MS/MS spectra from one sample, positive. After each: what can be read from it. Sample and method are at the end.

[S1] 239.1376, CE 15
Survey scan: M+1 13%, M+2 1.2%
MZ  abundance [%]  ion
84.0813  7  C5H10N+
106.0651  4  C7H8N+
116.0500  3
118.0658  8  C8H8N+
119.0738  7
120.0805  5  C8H10N+
132.0833  4
134.0965  100  C9H12N+
135.0992  10
145.0746  4
147.0904  3
162.0556  4  C9H8NO2+ loss of C3H11NO
170.0705  9
172.0864  11
197.1307  3
198.0660  12
Ion C12H19N2O3+, likely [M+H]+ of C12H18N2O3; structure open. Class: Carboxylic acids and derivatives. (p = 0.90). Elutes at 2.2 min.
Ranked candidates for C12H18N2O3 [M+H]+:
- CC(=O)NC(CCCCn1cccc1)C(=O)O (in silico) 21%
- other 79%

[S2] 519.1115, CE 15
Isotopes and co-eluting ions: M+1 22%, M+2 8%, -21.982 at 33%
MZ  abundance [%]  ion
148.1116  6
197.0589  3
215.0690  4
225.0566  3
271.0587  100  C15H11O5+
272.0615  15
304.0697  13
315.0633  5
338.0943  3
475.1216  25  C23H23O11+ loss of CO2
476.1254  8
477.1259  3
The ion is C24H23O13+. (p = 0.99). Elutes at 2.4 min.

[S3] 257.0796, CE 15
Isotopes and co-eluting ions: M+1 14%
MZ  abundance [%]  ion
67.0113  11
73.9849  12
77.0393  33  C6H5+
91.0545  19  C7H7+
95.0499  74  C6H7O+
96.0524  10
103.0533  7  C8H7+
107.0494  100  C7H7O+
108.0517  9
120.0802  22
121.0656  9  C8H9O+
123.0442  61  C7H7O2+
124.0484  14
129.0694  8
135.0437  27  C8H7O2+
137.0224  20  C7H5O3+
151.0497  18
163.0393  29  C9H7O3+ loss of C6H6O
165.0682  13
194.2488  9
199.0744  7  C13H11O2+ loss of C2H2O2
201.2086  7
[M+H]+ of C15H12O4. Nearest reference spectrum Dihydrodaidzein, O=C1c2ccc(O)cc2OCC1c1ccc(O)cc1; the fit is partial, so an isomer is as likely. (Isoflavonoids). Elutes at 2.4 min.

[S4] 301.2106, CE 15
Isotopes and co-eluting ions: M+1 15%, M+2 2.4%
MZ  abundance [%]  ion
84.0442  6  C4H6NO+
84.0813  21  C5H10N+
129.1026  5  C6H13N2O+
130.0490  7  C5H8NO3+
130.0861  10  C6H12NO2+
144.1014  3
168.1370  7  C10H18NO+
168.1751  6  C11H22N+
195.1874  4
196.1693  100  C12H22NO+
197.1718  13
241.1905  12  C13H25N2O2+ loss of C2H4O2
259.1998  6  C13H27N2O3+ loss of C2H2O
301.2064  7
301.2138  11  precursor
Ion C15H29N2O4+, likely [M+H]+ of C15H28N2O4; structure open. Class: Carboxylic acids and derivatives. (p = 0.94). Elutes at 2.4 min.
Ranked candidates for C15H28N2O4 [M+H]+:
- CCCCCCC(=O)NCCCCC(NC(C)=O)C(=O)O (in silico) 16%
- other 84%

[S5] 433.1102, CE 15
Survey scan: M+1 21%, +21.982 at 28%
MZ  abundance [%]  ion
85.0292  18  C4H5O2+
89.0592  7  C4H9O2+
95.0494  21  C6H7O+
105.0711  6
107.0493  28  C7H7O+
123.0433  44  C7H7O2+
123.1187  8
135.0439  15  C8H7O2+
137.0248  8
144.1024  14
163.0392  45  C9H7O3+
229.0844  9  C14H13O3+
230.0107  7
237.1435  6
239.0724  6
257.0804  100  C15H13O4+
258.0806  30
266.1045  6
271.0586  10  C15H11O5+
271.1421  6
347.0497  6
347.1700  7
The ion is C21H21O10+. (p = 0.94). Elutes at 2.5 min.

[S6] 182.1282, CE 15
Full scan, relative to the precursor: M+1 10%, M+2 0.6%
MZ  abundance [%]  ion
112.1125  4
124.0505  100  C5H6N3O+ loss of C4H10
125.0535  5
126.0662  20  C5H8N3O+ loss of C4H8
138.0656  8  C6H8N3O+ loss of C3H8
139.0737  76  C6H9N3O+•
140.0807  15  C6H10N3O+ loss of C3H6
182.1278  29  precursor
Ion C9H16N3O+, likely [M+H]+ of C9H15N3O; structure open. (p = 0.98). Elutes at 2.6 min.

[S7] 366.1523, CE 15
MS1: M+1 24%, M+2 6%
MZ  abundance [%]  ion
134.0596  3
146.0593  3
148.0754  13  C9H10NO+
160.0752  9  C10H10NO+
161.0823  4
174.0907  17  C11H12NO+
175.0971  7  C8H15O4+
190.1220  100  C12H16NO+
191.1252  12
Ion C18H24NO7+, likely [M+H]+ of C18H23NO7; structure open. (p = 0.92). Elutes at 2.6 min.

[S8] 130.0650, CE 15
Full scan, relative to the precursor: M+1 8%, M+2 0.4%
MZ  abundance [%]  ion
67.0474  1
77.0388  10  C6H5+ loss of C3H3N
78.0413  1
101.0383  1  C8H5+ loss of CH3N
102.0472  2
103.0542  21  C8H7+ loss of HCN
104.0493  1  C7H6N+ loss of C2H2
104.0582  2
128.0489  8
130.0649  100  precursor
The ion is C9H8N+. (p = 1.00). Elutes at 2.6 min.

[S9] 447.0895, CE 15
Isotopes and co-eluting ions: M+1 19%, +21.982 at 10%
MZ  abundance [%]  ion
169.0651  3
197.0589  3
215.0695  5  C13H11O3+
271.0590  100  C15H11O5+
272.0620  17
Ion C21H19O11+, likely [M+H]+ of C21H18O11; structure open. Class: Isoflavonoids. (p = 0.99). Elutes at 2.7 min.
Ranked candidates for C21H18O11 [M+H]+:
- O=C(O)C1OC(Oc2cc(O)c3c(=O)c(-c4ccc(O)cc4)coc3c2)C(O)C(O)C1O 16%
- other 84%

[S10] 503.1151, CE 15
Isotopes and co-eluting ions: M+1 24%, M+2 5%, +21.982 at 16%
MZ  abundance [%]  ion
255.0642  100  C15H11O4+
256.0680  16
[M+H]+, C24H22O12, O=C(O)CC(=O)OCC1OC(Oc2ccc3c(=O)c(-c4ccc(O)cc4)coc3c2)C(O)C(O)C1O, Malonyldaidzin [level 2] Regioisomers cannot be ruled out by MS2. Compound class: Phenylpropanoids and polyketides / Isoflavonoids. Elutes at 2.7 min.

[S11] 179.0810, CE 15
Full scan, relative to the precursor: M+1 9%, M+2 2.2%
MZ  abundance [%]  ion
106.0530  3
106.0655  4  C7H8N+ loss of C2H3NO2
119.0607  7  C7H7N2+ loss of C2H4O2
120.0683  17  C7H8N2+•
133.0760  100  C8H9N2+ loss of CH2O2
134.0831  39  C8H10N2+•
135.0892  4
161.0723  5
179.0814  15  precursor
The ion is C9H11N2O2+. (p = 0.99). Elutes at 2.8 min.

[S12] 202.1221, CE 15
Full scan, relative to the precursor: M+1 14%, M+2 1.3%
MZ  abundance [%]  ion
103.0537  5  C8H7+ loss of C5H9NO
115.0540  3
130.0658  8  C9H8N+ loss of C4H8O
131.0723  10  C9H9N+•
132.0803  3
144.0771  4
144.0814  6  C10H10N+ loss of C3H6O
145.0880  20  C10H11N+•
146.0971  7  C10H12N+ loss of C3H4O
148.0744  4
149.0844  6
159.0672  9
173.0846  5
174.0906  100  C11H12NO+ loss of C2H4
175.0948  15
202.1217  20  precursor
Ion C13H16NO+, likely [M+H]+ of C13H15NO; structure open. (p = 0.88). Elutes at 2.9 min.
Ranked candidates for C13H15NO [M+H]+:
- 6-ethoxy-2,4-dimethylquinoline, CCOc1ccc2nc(C)cc(C)c2c1 38%
- other 62%

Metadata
MS platform: Waters SYNAPT G2-S
